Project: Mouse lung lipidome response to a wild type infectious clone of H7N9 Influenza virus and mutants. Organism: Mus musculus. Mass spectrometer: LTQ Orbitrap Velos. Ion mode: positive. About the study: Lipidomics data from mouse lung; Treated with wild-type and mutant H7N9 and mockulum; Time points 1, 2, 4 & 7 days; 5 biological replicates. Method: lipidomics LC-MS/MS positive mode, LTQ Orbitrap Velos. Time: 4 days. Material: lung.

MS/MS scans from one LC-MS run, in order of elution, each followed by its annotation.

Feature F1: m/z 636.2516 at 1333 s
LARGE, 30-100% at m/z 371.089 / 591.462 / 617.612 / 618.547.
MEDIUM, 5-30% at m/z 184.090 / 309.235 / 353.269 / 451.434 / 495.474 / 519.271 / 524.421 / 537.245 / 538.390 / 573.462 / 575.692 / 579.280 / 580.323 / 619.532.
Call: Not annotated.

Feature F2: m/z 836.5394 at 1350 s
LARGE, 30-100% at m/z 207.997 / 651.531 / 748.491 [C42H71NO8P+ loss of C4H8O2].
MEDIUM, 5-30% at m/z 91.054 [C7H7+] / 93.070 [C7H9+] / 95.085 [C7H11+] / 105.070 [C8H9+] / 109.101 [C8H13+] / 117.069 [C9H9+] / 119.085 [C9H11+] / 120.966 / 131.085 [C10H11+] / 145.101 [C11H13+] / 184.072 / 341.303 [C21H41O3+] / 629.547 [C41H73O4+] / 652.596 / 749.498.
Call: phosphatidylserine; PS 40:6; C46H78NO10P; [M+H]+.

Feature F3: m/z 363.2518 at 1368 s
LARGE, 30-100% at m/z 149.023 [C8H5O3+].
MEDIUM, 5-30% at m/z 95.085 [C7H11+] / 109.101 [C8H13+] / 251.046.
SMALL, 0-5% at m/z 115.123 / 116.103 / 116.850 / 123.079 / 123.117 [C9H15+] / 133.100 / 136.043 / 137.096 [C9H13O+] / 137.134 / 222.260.
Call: Likely formula C22H34O4 ([M+H]+, ion C22H35O4+). Likely class: Benzene and substituted derivatives.
Structure candidates for C22H34O4 [M+H]+, most likely first: Diheptyl phthalate, CCCCCCCOC(=O)c1ccccc1C(=O)OCCCCCCC, p=0.09; 2-tetradecoxycarbonylbenzoic acid, CCCCCCCCCCCCCCOC(=O)c1ccccc1C(=O)O, p=0.05; Diisoheptyl phthalate, CC(C)CCCCOC(=O)c1ccccc1C(=O)OCCCCC(C)C, p=0.04; something else, p=0.82

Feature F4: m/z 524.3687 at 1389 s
LARGE, 30-100% at m/z 104.107 [C5H14NO+] / 184.072 [C5H15NO4P+].
MEDIUM, 5-30% at m/z 506.358 [C26H53NO6P+ loss of H2O] / 524.369 [C26H55NO7P+ (precursor)].
SMALL, 0-5% at m/z 124.999 / 258.109 / 341.303 / 447.285.
Call: [M+H]+ of LPC 18:0, C26H54NO7P (rule-based lipid annotation).

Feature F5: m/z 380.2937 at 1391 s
LARGE, 30-100% at m/z 380.294 [C26H38NO+ (precursor)].
MEDIUM, 5-30% at m/z 212.106 [C14H14NO+] / 268.169 [C18H22NO+] / 324.231 [C22H30NO+ loss of C4H8].
SMALL, 0-5% at m/z 321.209 / 339.220.
Call: Likely formula C26H37NO ([M+H]+, ion C26H38NO+).
Structure candidates for C26H37NO [M+H]+, most likely first: 2-phenyl-N-(2,4,6-tritert-butylphenyl)acetamide, CC(C)(C)c1cc(C(C)(C)C)c(NC(=O)Cc2ccccc2)c(C(C)(C)C)c1, p=0.22; Cc1ccc(C(=O)Nc2c(C(C)(C)C)cc(C(C)(C)C)cc2C(C)(C)C)cc1 (in silico), p=0.04; something else, p=0.74

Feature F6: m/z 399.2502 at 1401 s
LARGE, 30-100% at m/z 199.072 [C6H16O5P+].
MEDIUM, 5-30% at m/z 98.984 [H4O4P+] / 101.059 / 101.096 [C6H13O+] / 111.044 / 124.999 [C2H6O4P+] / 129.054 / 143.010 [C2H8O5P+] / 299.161 [C12H28O6P+] / 381.311.
SMALL, 0-5% at m/z 193.080 / 243.097 [C8H20O6P+] / 255.115 / 258.835 / 267.116 / 296.295 / 309.277 / 310.307.
Call: Formula C18H39O7P, ion [M+H]+. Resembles Tri(butoxyethyl)phosphate (CCCCOCCOP(=O)(OCCOCCCC)OCCOCCCC) but not peak for peak; possibly an isomer.

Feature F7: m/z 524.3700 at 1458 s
LARGE, 30-100% at m/z 104.107 [C5H14NO+] / 184.072 [C5H15NO4P+] / 524.369 [C26H55NO7P+ (precursor)].
MEDIUM, 5-30% at m/z 506.358 [C26H53NO6P+ loss of H2O].
SMALL, 0-5% at m/z 201.159 / 258.109 / 296.293 / 339.289 / 341.304 / 381.382.
Call: Lipid: LPC 18:0 (C26H54NO7P, [M+H]+). The spectrum gives chain length, not branching or attachment site.

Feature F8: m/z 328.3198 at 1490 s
LARGE, 30-100% at m/z 311.293 [C20H39O2+ loss of NH3] / 328.321 [C20H42NO2+ (precursor)].
MEDIUM, 5-30% at m/z 95.085 [C7H11+] / 97.101 [C7H13+] / 98.984 / 109.101 [C8H13+] / 184.205 [C12H26N+] / 310.309 [C20H40NO+ loss of H2O].
SMALL, 0-5% at m/z 109.906 / 111.116 [C8H15+] / 114.018 / 123.080 / 123.116 [C9H15+] / 137.131 / 166.894 / 184.987 / 229.816 / 267.266.
Call: NAE 18:0, CCCCCCCCCCCCCCCCCC(=O)NCCO or a close isomer (C20H41NO2, [M+H]+). Likely class: Organonitrogen compounds.
Structure candidates for C20H41NO2 [M+H]+, most likely first: NAE 18:0, CCCCCCCCCCCCCCCCCC(=O)NCCO, p=0.37; something else, p=0.63

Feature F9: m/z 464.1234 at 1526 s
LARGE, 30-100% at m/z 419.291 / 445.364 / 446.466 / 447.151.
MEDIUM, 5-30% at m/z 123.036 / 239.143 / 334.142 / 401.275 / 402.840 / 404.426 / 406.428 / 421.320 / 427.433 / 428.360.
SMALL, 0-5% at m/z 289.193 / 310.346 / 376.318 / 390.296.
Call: No confident match or formula.

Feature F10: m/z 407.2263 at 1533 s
LARGE, 30-100% at m/z 111.116 [C8H15+] / 136.972 [C3H5O2S2+].
MEDIUM, 5-30% at m/z 106.962 [C2H3OS2+] / 108.978 [C2H5OS2+] / 164.967 [C4H5O3S2+] / 182.976 [C4H7O4S2+].
SMALL, 0-5% at m/z 109.101 / 116.963 / 121.100 / 123.080 / 123.117 [C9H15+] / 163.114 / 215.004 / 215.110 / 235.207 / 325.378 / 338.867.
Call: Likely formula C20H38O4S2 ([M+H]+, ion C20H39O4S2+).
Structure candidates for C20H38O4S2 [M+H]+, most likely first: CCCCC(CC)COC(=O)CSSCC(=O)OCC(CC)CCCC, p=0.13; CC(C)CCCCCOC(=O)CSSCC(=O)OCCCCCC(C)C, p=0.12; octyl 2-[(2-octoxy-2-oxoethyl)disulfanyl]acetate, CCCCCCCCOC(=O)CSSCC(=O)OCCCCCCCC, p=0.06; something else, p=0.69

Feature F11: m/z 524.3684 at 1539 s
LARGE, 30-100% at m/z 104.107 [C5H14NO+] / 184.072 [C5H15NO4P+].
MEDIUM, 5-30% at m/z 506.358 [C26H53NO6P+ loss of H2O] / 524.369 [C26H55NO7P+ (precursor)].
SMALL, 0-5% at m/z 100.112 / 106.050 / 124.999 / 133.086 / 258.109 / 339.289 / 341.304 / 447.287 / 469.115.
Call: [M+H]+ of LPC 18:0, C26H54NO7P (rule-based lipid annotation).

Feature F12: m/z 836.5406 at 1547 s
LARGE, 30-100% at m/z 184.072 / 207.997 / 651.531 / 748.491 [C42H71NO8P+ loss of C4H8O2].
MEDIUM, 5-30% at m/z 91.054 [C7H7+] / 93.069 [C7H9+] / 95.085 [C7H11+] / 109.101 [C8H13+] / 117.069 [C9H9+] / 119.085 [C9H11+] / 120.966 / 131.085 [C10H11+] / 341.304 [C21H41O3+] / 385.273 [C25H37O3+] / 629.546 [C41H73O4+] / 652.599 [C44H78NO2+] / 653.599 / 749.495.
Call: phosphatidylserine; PS 40:6; C46H78NO10P; [M+H]+. Sum composition; the individual chains are not resolved.

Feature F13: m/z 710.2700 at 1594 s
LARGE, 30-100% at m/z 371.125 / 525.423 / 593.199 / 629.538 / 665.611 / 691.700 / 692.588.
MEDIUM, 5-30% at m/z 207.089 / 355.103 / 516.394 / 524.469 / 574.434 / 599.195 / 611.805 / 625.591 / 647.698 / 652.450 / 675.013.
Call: Not annotated.

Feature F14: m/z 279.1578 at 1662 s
LARGE, 30-100% at m/z 149.023 [C8H5O3+].
MEDIUM, 5-30% at m/z 95.085 [C7H11+] / 109.101 [C8H13+] / 121.101 [C9H13+] / 123.080 [C8H11O+] / 123.117 [C9H15+] / 135.116 [C10H15+] / 137.096 [C9H13O+] / 147.116 [C11H15+] / 161.131 [C12H17+] / 163.149 / 201.045 / 219.056 / 243.211 / 261.169 / 261.220.
SMALL, 0-5% at m/z 163.832 / 219.169.
Call: Likely formula C16H22O4 ([M+H]+, ion C16H23O4+). Likely class: Benzene and substituted derivatives.
Structure candidates for C16H22O4 [M+H]+, most likely first: Dibutyl phthalate, CCCCOC(=O)c1ccccc1C(=O)OCCCC, p=0.30; Diisobutyl phthalate, CC(C)COC(=O)c1ccccc1C(=O)OCC(C)C, p=0.05; something else, p=0.65

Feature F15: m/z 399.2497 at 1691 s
LARGE, 30-100% at m/z 199.072 [C6H16O5P+].
MEDIUM, 5-30% at m/z 98.984 [H4O4P+] / 101.059 / 101.096 [C6H13O+] / 111.044 / 124.999 [C2H6O4P+] / 129.054 / 143.010 [C2H8O5P+] / 299.161 [C12H28O6P+] / 352.357.
SMALL, 0-5% at m/z 172.804 / 217.017 / 243.098 [C8H20O6P+] / 283.128 / 315.833 / 381.320 / 385.274.
Call: Formula C18H39O7P, ion [M+H]+. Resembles Tri(butoxyethyl)phosphate (C(C)CCOCCOP(=O)(OCCOCCCC)OCCOCCCC) but not peak for peak; possibly an isomer. Class: Organic acids and derivatives > Organic phosphoric acids and derivatives.

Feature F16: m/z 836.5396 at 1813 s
LARGE, 30-100% at m/z 184.072 / 207.997 / 651.531.
MEDIUM, 5-30% at m/z 91.054 [C7H7+] / 93.069 [C7H9+] / 95.085 [C7H11+] / 105.069 [C8H9+] / 109.101 [C8H13+] / 119.085 [C9H11+] / 120.966 / 131.085 [C10H11+] / 145.101 [C11H13+] / 341.303 [C21H41O3+] / 629.543 / 652.599 [C44H78NO2+] / 653.468 [C41H66O4P+] / 748.490 [C42H71NO8P+ loss of C4H8O2] / 749.494.
Call: PS 40:6, C46H78NO10P, [M+H]+; phosphatidylserine by its class-specific fragments. Only the total of carbons and double bonds is known.

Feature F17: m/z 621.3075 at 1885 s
LARGE, 30-100% at m/z 509.184 [C25H35O7P2+] / 621.309 [C33H51O7P2+ (precursor)].
MEDIUM, 5-30% at m/z 215.142 [C15H19O+] / 223.051 [C11H12O3P+] / 271.205 [C19H27O+] / 279.114 [C15H20O3P+] / 335.176 [C19H28O3P+] / 433.152 [C19H31O7P2+] / 453.121 [C21H27O7P2+].
SMALL, 0-5% at m/z 147.116 [C11H15+] / 159.080 [C11H11O+] / 193.041 / 213.163 [C16H21+] / 243.173 [C17H23O+] / 244.997 [C5H11O7P2+] / 377.090 [C15H23O7P2+] / 397.059 [C17H19O7P2+] / 565.253.
Call: Likely formula C33H50O7P2 ([M+H]+, ion C33H51O7P2+). Likely class: Benzene and substituted derivatives.
Structure candidates for C33H50O7P2 [M+H]+, most likely first: CC(C)(C)c1ccc(OP2OCC3(CO2)COP(=O)(Oc2ccc(C(C)(C)C)cc2C(C)(C)C)OC3)c(C(C)(C)C)c1, p=0.30; CC(C)(C)c1ccc(OP2(=O)OCC3(CO2)COP(=O)(c2ccc(C(C)(C)C)cc2C(C)(C)C)OC3)c(C(C)(C)C)c1 (in silico), p=0.04; something else, p=0.66

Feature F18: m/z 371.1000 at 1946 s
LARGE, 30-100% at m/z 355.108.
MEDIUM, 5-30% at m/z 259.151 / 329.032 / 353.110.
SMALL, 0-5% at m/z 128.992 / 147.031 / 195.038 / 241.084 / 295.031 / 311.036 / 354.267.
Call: Unassigned.

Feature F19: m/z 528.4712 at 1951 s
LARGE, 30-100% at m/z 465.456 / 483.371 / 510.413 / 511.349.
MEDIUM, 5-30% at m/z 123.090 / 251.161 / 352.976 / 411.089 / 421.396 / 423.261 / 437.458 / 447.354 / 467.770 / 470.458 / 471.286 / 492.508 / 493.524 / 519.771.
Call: No annotation.

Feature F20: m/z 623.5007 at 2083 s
LARGE, 30-100% at m/z 91.054 [C7H7+] / 93.070 [C7H9+] / 95.085 [C7H11+] / 105.070 [C8H9+] / 109.101 [C8H13+] / 117.069 [C9H9+] / 119.085 [C9H11+] / 131.085 [C10H11+] / 145.101 [C11H13+] / 623.500 [C41H67O4+ (precursor)].
MEDIUM, 5-30% at m/z 107.085 [C8H11+] / 121.101 [C9H13+] / 123.116 [C9H15+] / 129.070 [C10H9+] / 133.101 [C10H13+] / 143.085 [C11H11+] / 147.116 [C11H15+] / 159.116 [C12H15+].
Call: Likely formula C41H68O5 ([M+H-H2O]+, ion C41H67O4+). Likely class: Glycerolipids.

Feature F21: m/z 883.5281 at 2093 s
LARGE, 30-100% at m/z 293.225 [C22H29+] / 311.236 [C22H31O+] / 313.273 [C19H37O3+] / 367.261 / 623.502 [C41H67O4+].
MEDIUM, 5-30% at m/z 95.085 [C7H11+] / 155.010 [C3H8O5P+] / 211.147 [C16H19+] / 213.165 / 239.178 [C18H23+] / 239.236 [C16H31O+] / 269.225 [C20H29+] / 283.243 / 329.250 / 385.273 [C25H37O3+] / 641.509 / 796.492 / 883.535 [C47H80O13P+ (precursor)].
Call: [M+H]+ of PI 38:6, C47H79O13P.

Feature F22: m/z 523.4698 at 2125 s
LARGE, 30-100% at m/z 95.085 [C7H11+] / 109.101 [C8H13+] / 523.470 [C33H63O4+ (precursor)].
MEDIUM, 5-30% at m/z 97.101 [C7H13+] / 111.117 [C8H15+] / 123.116 [C9H15+] / 137.132 [C10H17+] / 211.205 [C14H27O+] / 239.236 [C16H31O+].
SMALL, 0-5% at m/z 99.080 / 99.117 / 125.132 [C9H17+] / 151.148 [C11H19+] / 165.164 / 179.179 / 184.073 / 193.194 [C14H25+] / 221.225 [C16H29+].
Call: Ion formula C33H63O4+; adduct and structure open. Likely class: Glycerolipids.

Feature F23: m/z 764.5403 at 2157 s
LARGE, 30-100% at m/z 184.073 [C5H15NO4P+].
MEDIUM, 5-30% at m/z 95.085 [C7H11+] / 100.111 [C6H14N+] / 139.033 / 185.076 / 332.353 / 623.501 / 651.820 / 698.710.
SMALL, 0-5% at m/z 171.186 / 286.197.
Call: [M+H]+ of PS 34:0, C40H78NO10P.

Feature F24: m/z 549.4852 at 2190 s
LARGE, 30-100% at m/z 95.085 [C7H11+] / 109.101 [C8H13+] / 121.101 [C9H13+] / 549.485 [C35H65O4+ (precursor)].
MEDIUM, 5-30% at m/z 93.070 [C7H9+] / 97.101 [C7H13+] / 107.085 [C8H11+] / 111.116 [C8H15+] / 123.116 [C9H15+] / 135.116 [C10H15+] / 137.132 [C10H17+] / 149.132 [C11H17+] / 151.148 [C11H19+] / 219.210 [C16H27+] / 237.220 [C16H29O+] / 239.236 [C16H31O+].
SMALL, 0-5% at m/z 153.127 [C10H17O+] / 163.147 [C12H19+].
Call: Likely formula C35H66O5 ([M+H-H2O]+, ion C35H65O4+).

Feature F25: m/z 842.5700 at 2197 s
LARGE, 30-100% at m/z 122.081 [C4H12NO3+] / 184.072 [C5H15NO4P+] / 198.973 / 625.507.
MEDIUM, 5-30% at m/z 91.054 [C7H7+] / 93.070 [C7H9+] / 95.085 [C7H11+] / 104.071 / 109.101 [C8H13+] / 123.117 [C9H15+] / 199.977 / 200.978 / 313.272 [C19H37O3+] / 314.276 / 463.219 / 623.499 / 624.506 / 657.574.
Call: Level 4: C49H81NO8P+.

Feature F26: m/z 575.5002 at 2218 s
LARGE, 30-100% at m/z 95.085 [C7H11+] / 109.101 [C8H13+] / 123.116 [C9H15+].
MEDIUM, 5-30% at m/z 91.054 [C7H7+] / 93.070 [C7H9+] / 97.101 [C7H13+] / 105.069 [C8H9+] / 107.085 [C8H11+] / 119.085 [C9H11+] / 121.101 [C9H13+] / 133.101 [C10H13+] / 135.116 [C10H15+] / 137.132 [C10H17+] / 147.116 [C11H15+] / 149.132 [C11H17+] / 161.132 [C12H17+] / 175.147 [C13H19+] / 263.236 [C18H31O+].
Call: Ion formula C37H67O4+; adduct and structure open. Likely class: Glycerolipids.

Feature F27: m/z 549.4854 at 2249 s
LARGE, 30-100% at m/z 95.085 [C7H11+] / 109.101 [C8H13+] / 549.485 [C35H65O4+ (precursor)].
MEDIUM, 5-30% at m/z 93.070 [C7H9+] / 97.101 [C7H13+] / 107.085 [C8H11+] / 111.116 [C8H15+] / 121.101 [C9H13+] / 123.116 [C9H15+] / 135.116 [C10H15+] / 137.132 [C10H17+] / 149.132 [C11H17+] / 219.209 [C16H27+] / 237.220 [C16H29O+] / 239.236 [C16H31O+].
SMALL, 0-5% at m/z 139.111 [C9H15O+] / 151.147 [C11H19+] / 163.147 [C12H19+].
Call: Ion formula C35H65O4+; adduct and structure open.

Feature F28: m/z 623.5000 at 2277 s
LARGE, 30-100% at m/z 623.500 [C41H67O4+ (precursor)].
MEDIUM, 5-30% at m/z 91.054 [C7H7+] / 93.070 [C7H9+] / 95.085 [C7H11+] / 105.070 [C8H9+] / 107.085 [C8H11+] / 109.101 [C8H13+] / 117.070 [C9H9+] / 119.085 [C9H11+] / 121.101 [C9H13+] / 123.116 [C9H15+] / 131.085 [C10H11+] / 133.101 [C10H13+] / 143.085 [C11H11+] / 145.101 [C11H13+] / 159.116 [C12H15+] / 239.236 [C16H31O+] / 313.273 [C19H37O3+].
Call: Likely formula C41H68O5 ([M+H-H2O]+, ion C41H67O4+). Likely class: Glycerolipids.

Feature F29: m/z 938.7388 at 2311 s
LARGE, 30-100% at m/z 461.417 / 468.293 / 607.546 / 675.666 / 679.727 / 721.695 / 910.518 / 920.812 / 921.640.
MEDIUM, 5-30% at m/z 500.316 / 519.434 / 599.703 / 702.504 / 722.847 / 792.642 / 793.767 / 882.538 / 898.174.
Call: Not annotated.
